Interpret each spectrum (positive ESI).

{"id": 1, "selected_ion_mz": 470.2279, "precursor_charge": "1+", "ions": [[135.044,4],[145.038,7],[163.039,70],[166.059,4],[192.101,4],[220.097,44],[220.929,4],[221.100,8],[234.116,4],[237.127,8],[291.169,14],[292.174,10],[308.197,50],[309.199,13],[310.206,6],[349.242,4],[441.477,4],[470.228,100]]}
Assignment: C25H31N3O6, [M+H]+: Di-caffeoyl-spermidine or an isomer (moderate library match). O=C(C=Cc1ccc(O)c(O)c1)NCCCCNCCCNC(=O)C=Cc1ccc(O)c(O)c1. It comes off at 2.5 min.
Fragment ions: 470.228 = C25H32N3O6+ precursor | 308.197 = C16H26N3O3+ | 291.169 = C16H23N2O3+ | 220.097 = C12H14NO3+ | 163.039 = C9H7O3+

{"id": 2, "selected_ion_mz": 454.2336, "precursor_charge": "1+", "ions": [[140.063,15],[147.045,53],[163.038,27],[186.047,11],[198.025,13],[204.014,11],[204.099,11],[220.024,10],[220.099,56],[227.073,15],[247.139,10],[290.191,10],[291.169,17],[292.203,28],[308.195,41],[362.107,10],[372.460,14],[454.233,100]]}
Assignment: Ion C25H32N3O5+, likely [M+H]+ of C25H31N3O5; structure open. It comes off at 2.6 min.
Fragment ions: 454.233 = C25H32N3O5+ precursor | 308.195 = C16H26N3O3+ | 292.203 = C16H26N3O2+ | 291.169 = C16H23N2O3+ | 290.191 = C21H24N+ | 220.099 = C12H14NO3+ | 220.024 = C10H6NO5+ | 163.038 = C9H7O3+ | 147.045 = C9H7O2+
Chance of each structure for C25H31N3O5 [M+H]+: 0.17 O=C(C=Cc1ccc(O)cc1)NCCCCNCCCNC(=O)C=Cc1ccc(O)c(O)c1 (in silico) | 0.83 something else

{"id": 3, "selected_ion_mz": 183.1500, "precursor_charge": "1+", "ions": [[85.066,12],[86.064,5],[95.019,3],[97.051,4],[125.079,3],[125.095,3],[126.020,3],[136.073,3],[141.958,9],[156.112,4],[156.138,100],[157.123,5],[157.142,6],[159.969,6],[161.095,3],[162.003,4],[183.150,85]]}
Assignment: Ion C10H19N2O+, likely [M+H]+ of C10H18N2O; structure open. It comes off at 3.0 min.
Fragment ions: 183.150 = C10H19N2O+ precursor | 156.138 = C9H18NO+ (HCN lost) | 85.066 = C5H9O+ (C5H10N2 lost)
Chance of each structure for C10H18N2O [M+H]+: 0.04 2-methyl-2-(oxolan-2-ylmethylamino)butanenitrile, CCC(C)(C#N)NCC1CCCO1 | 0.03 2-(oxolan-2-ylmethylamino)pentanenitrile, CCCC(C#N)NCC1CCCO1 | 0.03 CN(CC1CCCO1)C(C)(C)C#N | 0.90 something else

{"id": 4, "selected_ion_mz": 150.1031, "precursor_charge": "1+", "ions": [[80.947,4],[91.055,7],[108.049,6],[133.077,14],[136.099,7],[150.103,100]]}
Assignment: Ion C8H12N3+, likely [M+H]+ of C8H11N3; structure open. It comes off at 9.7 min.
Fragment ions: 150.103 = C8H12N3+ precursor | 133.077 = C8H9N2+ (NH3 lost) | 91.055 = C7H7+ (CH5N3 lost)
Chance of each structure for C8H11N3 [M+H]+: 0.07 2-(4-methylphenyl)guanidine, Cc1ccc(N=C(N)N)cc1 | 0.05 4-methyl-2,3-dihydro-1H-benzimidazol-2-amine, Cc1cccc2c1NC(N)N2 | 0.03 1,2,3,4-tetrahydrocinnolin-3-amine, NC1Cc2ccccc2NN1 | 0.85 something else

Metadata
Sample origin: Homo sapiens
Instrument: impact
Sample metadata: extract: ethanol-water (9:1); time: day 12; material: feces; clinical group: healthy; method: C18 reverse phase, ESI positive, Maxis Impact HD
Dataset: Malawi Legume Study
Keywords: Stool, metabolomics
